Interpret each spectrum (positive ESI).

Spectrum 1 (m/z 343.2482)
55.0548 / 36 C4H7+
57.0704 / 100 C4H9+
97.1013 / 60 C7H13+
107.0855 / 42 C8H11+
109.1013 / 62 C8H13+
125.0962 / 67 C8H13O+
127.1118 / 55 C8H15O+
163.1118 / 39 C11H15O+
227.1277 / 41 C12H19O4+
343.2486 / 35 C19H35O5+ (precursor)
-> Ion formula C19H35O5+; adduct and structure open. RT 294 s.

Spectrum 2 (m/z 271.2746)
67.0547 / 3
69.0704 / 3
81.0702 / 7 C6H9+
93.0699 / 4
95.0857 / 8 C7H11+
109.1013 / 5 C8H13+
133.1015 / 6 C10H13+
240.2325 / 100 C15H30NO+ (loss of CH5N)
254.2484 / 10 C16H32NO+ (loss of NH3)
271.2748 / 27 C16H35N2O+ (precursor)
-> C16H35N2O+; most likely C16H34N2O as [M+H]+. No structure assigned. RT 256 s.
Possible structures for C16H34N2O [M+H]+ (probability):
- N-[3-(methylamino)propyl]dodecanamide, CCCCCCCCCCCC(=O)NCCCNC, p=0.49
- not listed, p=0.51

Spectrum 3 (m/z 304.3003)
58.0657 / 19 C3H8N+
91.0543 / 59 C7H7+
91.8905 / 1
212.2375 / 28 C14H30N+ (loss of C7H8)
304.3002 / 100 C21H38N+ (precursor)
-> Ion formula C21H38N+; adduct and structure open. Class: Benzene and substituted derivatives. RT 319 s.

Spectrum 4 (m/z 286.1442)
69.0700 / 4 C5H9+
99.0443 / 3
112.0758 / 5 C6H10NO+
135.0441 / 16 C8H7O2+
143.0494 / 2 C10H7O+
171.0438 / 4 C11H7O2+
173.0596 / 5 C11H9O2+
201.0546 / 100 C12H9O3+ (loss of C5H11N)
251.1648 / 4
286.1438 / 64 C17H20NO3+ (precursor)
-> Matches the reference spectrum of Piperine. Formula C17H19NO3, ion [M+H]+, structure O=C(C=CC=Cc1ccc2c(c1)OCO2)N1CCCCC1. (Alkaloids and derivatives). RT 275 s.

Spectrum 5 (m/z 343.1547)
59.0496 / 100 C3H7O+
71.0496 / 12 C4H7O+
99.0440 / 11 C5H7O2+
109.0649 / 12 C7H9O+
125.0961 / 13 C8H13O+
133.0286 / 12 C8H5O2+
137.0595 / 15 C8H9O2+
166.0622 / 12 C9H10O3+•
181.0497 / 51 C9H9O4+
325.1442 / 11 C20H21O4+ (loss of H2O)
-> Tentative composition C20H23O5+. RT 204 s.

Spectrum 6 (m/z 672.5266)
57.0704 / 25 C4H9+
59.0497 / 100 C3H7O+
89.0599 / 31 C4H9O2+
91.8923 / 10
115.1118 / 18 C7H15O+
117.0912 / 9 C6H13O2+
133.0862 / 18 C6H13O3+
173.1539 / 26 C10H21O2+
455.0418 / 7
472.7608 / 7
-> C34H74NO11+; most likely C34H70O11 as [M+NH4]+. No structure assigned. Class: Organooxygen compounds. RT 359 s.
Possible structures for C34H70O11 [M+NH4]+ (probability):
- CCCCOC(C)COC(C)COC(C)COC(C)COC(C)COC(C)COC(C)COC(C)COC(C)COC(C)CO, p=0.20
- CCCCOCC(C)OCC(C)OCC(C)OCC(C)OCC(C)OCC(C)OCC(C)OCC(C)OCC(C)OCC(C)O (in silico), p=0.18
- not listed, p=0.62

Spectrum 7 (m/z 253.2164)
67.0546 / 39 C5H7+
69.0703 / 30 C5H9+
81.0701 / 70 C6H9+
83.0856 / 23 C6H11+
95.0857 / 100 C7H11+
109.1013 / 60 C8H13+
121.1015 / 20 C9H13+
123.1168 / 23 C9H15+
207.2114 / 17
217.1958 / 21 C16H25+ (loss of 2 H2O)
-> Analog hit: FA 18:3 | [M+H]+ | delta -26.0157 | -C2H2. That gives C16H28O2 ([M+H]+). Likely change: C2H2 fewer. The scaffold is a hypothesis. RT 333 s.

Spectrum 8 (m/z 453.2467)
95.0855 / 18 C7H11+
97.1014 / 43 C7H13+
107.0858 / 22 C8H11+
125.0963 / 27 C8H13O+
135.1169 / 46 C10H15+
145.1015 / 24 C11H13+
163.1118 / 59 C11H15O+
189.1127 / 14 C9H17O4+
227.1281 / 100 C12H19O4+
453.2474 / 35 C22H38NaO8+ (precursor)
-> Ion formula C22H38NaO8+; adduct and structure open. This ion alone may not settle the call. RT 261 s.

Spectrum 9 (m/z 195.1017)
69.0703 / 27 C5H9+
79.0545 / 41 C6H7+
81.0701 / 60 C6H9+
93.0700 / 100 C7H9+
105.0700 / 26 C8H9+ (loss of C3H6O3)
107.0492 / 22 C7H7O+ (loss of C4H8O2)
107.0858 / 53 C8H11+ (loss of C3H4O3)
121.1012 / 79 C9H13+ (loss of C2H2O3)
131.0857 / 90
149.0963 / 91 C10H13O+ (loss of CH2O2)
-> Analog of Dihydroactinidiolide (CC1(C)CCCC2(C)OC(=O)C=C12); mass difference +13.9793, +O -H2. Likely C11H14O3, observed as [M+H]+. The link is tentative. RT 188 s.

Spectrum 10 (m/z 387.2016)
69.0703 / 29 C5H9+
83.0857 / 100 C6H11+
97.1014 / 27 C7H13+
111.0806 / 46 C7H11O+
125.0962 / 34 C8H13O+
143.0705 / 39 C7H11O3+
157.0862 / 28 C8H13O3+
175.0967 / 49 C8H15O4+
213.1125 / 24 C11H17O4+
387.2024 / 41 C19H31O8+ (precursor)
-> Tentative composition C19H31O8+. RT 215 s.

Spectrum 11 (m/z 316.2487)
60.0813 / 12 C3H10N+
85.0286 / 100 C4H5O2+
91.8901 / 5
111.0806 / 11 C7H11O+
121.0639 / 5
155.1438 / 7 C10H19O+
158.1754 / 5
253.1442 / 11
257.1743 / 9 C14H25O4+ (loss of C3H9N)
316.2486 / 34 C17H34NO4+ (precursor)
-> Lipid: CAR 10:0 (C17H33NO4, [M+H]+). Branching and the place of the chain on the backbone are not determined. RT 244 s.

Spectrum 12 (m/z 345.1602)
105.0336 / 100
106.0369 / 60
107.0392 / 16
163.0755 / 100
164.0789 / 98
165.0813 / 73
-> Unassigned. RT 331 s.

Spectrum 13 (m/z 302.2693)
57.0704 / 3
60.0449 / 100 C2H6NO+
67.0546 / 11 C5H7+
81.0701 / 3
95.0857 / 3
125.0962 / 4
137.0598 / 2
236.2376 / 6 C16H30N+ (loss of CH6O3)
264.2336 / 4
266.2482 / 27 C17H32NO+ (loss of 2 H2O)
-> C17H36NO3+; most likely C17H35NO3 as [M+H]+. No structure assigned. RT 251 s.
Possible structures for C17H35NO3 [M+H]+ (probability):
- 2-dodecyl-5-(hydroxymethyl)pyrrolidine-3,4-diol, CCCCCCCCCCCCC1NC(CO)C(O)C1O, p=0.08
- CCC(O)CCCCCCCCC1CCC(O)C(CO)N1 (in silico), p=0.07
- 2-(hydroxymethyl)-6-undecylpiperidine-3,4-diol, CCCCCCCCCCCC1CC(O)C(O)C(CO)N1, p=0.04
- not listed, p=0.81

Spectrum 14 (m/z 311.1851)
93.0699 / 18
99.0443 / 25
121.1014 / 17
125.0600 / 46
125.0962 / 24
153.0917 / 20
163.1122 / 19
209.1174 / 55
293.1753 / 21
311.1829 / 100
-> No annotation. RT 180 s.

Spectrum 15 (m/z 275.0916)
67.0546 / 2
93.0701 / 3
95.0856 / 5 C7H11+
105.0699 / 3
107.0492 / 100 C7H7O+
109.1012 / 4
137.0963 / 12
169.0500 / 16 C8H9O4+
257.1369 / 3
275.0921 / 10 C15H15O5+ (precursor)
-> C15H15O5+; most likely C15H14O5 as [M+H]+. No structure assigned. RT 185 s.
Possible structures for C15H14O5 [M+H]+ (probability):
- phloretin, O=C(CCc1ccc(O)cc1)c1c(O)cc(O)cc1O, p=0.30
- not listed, p=0.70

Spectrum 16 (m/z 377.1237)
87.0440 / 16 C4H7O2+
89.0599 / 32 C4H9O2+
151.0391 / 100 C8H7O3+
151.0751 / 19 C9H11O2+
153.0551 / 21 C8H9O3+
178.0625 / 70 C10H10O3+•
179.0706 / 19 C10H11O3+
181.0500 / 34 C9H9O4+
196.0732 / 46 C10H12O4+•
327.1215 / 22
-> C19H21O8+; most likely C19H20O8 as [M+H]+. No structure assigned. RT 199 s.

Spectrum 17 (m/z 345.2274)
83.0857 / 36 C6H11+
97.1013 / 65 C7H13+
107.0856 / 23 C8H11+
111.0808 / 25 C7H11O+
125.0962 / 82 C8H13O+
139.0757 / 19 C8H11O2+
153.0910 / 24 C9H13O2+
157.1230 / 15 C9H17O2+
189.1124 / 15 C9H17O4+
203.1280 / 100 C10H19O4+
-> C18H33O6+; most likely C18H32O6 as [M+H]+. No structure assigned. RT 298 s.

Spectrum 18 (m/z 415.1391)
79.0547 / 12 C6H7+
107.0492 / 41 C7H7O+
167.0706 / 100 C9H11O3+
181.0495 / 48 C9H9O4+
201.0544 / 23 C12H9O3+
205.0858 / 17 C12H13O3+
209.1170 / 19 C12H17O3+
233.0816 / 26 C13H13O4+
312.6745 / 18
387.1448 / 16 C21H23O7+ (loss of CO)
-> Ion formula C22H23O8+; adduct and structure open. RT 192 s.
Possible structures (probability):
- COc1cc(C=C(C=O)C(C=O)=Cc2cc(OC)c(O)c(OC)c2)cc(OC)c1O as [M+H]+, p=0.19
- C=C(C(=O)c1cc(OC)c(O)c(OC)c1)C(CO)C(=O)c1cc(OC)c(O)c(OC)c1 as [M+H-H2O]+, p=0.07
- COc1cc(C2OC(=O)C3C(c4cc(OC)c(O)c(OC)c4)OCC23)cc(OC)c1O as [M+H-H2O]+ (in silico), p=0.04
- not listed, p=0.70

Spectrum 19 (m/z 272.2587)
57.0703 / 11 C4H9+
58.0656 / 11 C3H8N+
67.0548 / 9 C5H7+
81.0699 / 9 C6H9+
104.0708 / 18 C4H10NO2+
109.1016 / 11 C8H13+
224.2371 / 19 C15H30N+ (loss of CH4O2)
237.1853 / 11
254.2484 / 100 C16H32NO+ (loss of H2O)
272.2590 / 59 C16H34NO2+ (precursor)
-> C16H34NO2+; most likely C16H33NO2 as [M+H]+. No structure assigned. RT 269 s.

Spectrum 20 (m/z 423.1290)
123.0432 / 13 C7H7O2+
165.0551 / 37 C9H9O3+
180.0789 / 27 C10H12O3+•
181.0497 / 100 C9H9O4+
193.0504 / 21 C10H9O4+
197.0442 / 54 C9H9O5+
207.0662 / 20 C11H11O4+
208.0734 / 85 C11H12O4+•
225.0753 / 34 C11H13O5+
226.0837 / 57 C11H14O5+•
-> C20H23O10+; most likely C20H22O10 as [M+H]+. No structure assigned. RT 184 s.
Possible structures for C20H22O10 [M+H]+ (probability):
- COc1cc(C(=O)C(CO)Oc2c(OC)cc(C(=O)O)cc2OC)cc(OC)c1O, p=0.47
- not listed, p=0.53

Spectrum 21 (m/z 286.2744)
57.0704 / 5 C4H9+
62.0605 / 100 C2H8NO+
69.0701 / 9 C5H9+
91.8926 / 11
95.0860 / 7 C7H11+
136.0229 / 5
180.0035 / 5
269.2474 / 10 C17H33O2+ (loss of NH3)
286.2738 / 14 C17H36NO2+ (precursor)
-> Putatively Pentadecanoyl Ethanolamide (C17H35NO2, [M+H]+): CCCCCCCCCCCCCCC(=O)NCCO Chain isomers are possible. (Organic nitrogen compounds > Organonitrogen compounds). RT 345 s.

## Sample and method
Organism or sample type: Homo sapiens
Acquired on: Q Exactive
This injection: material: skin swab
Data set: Pharm vs Control Skin study
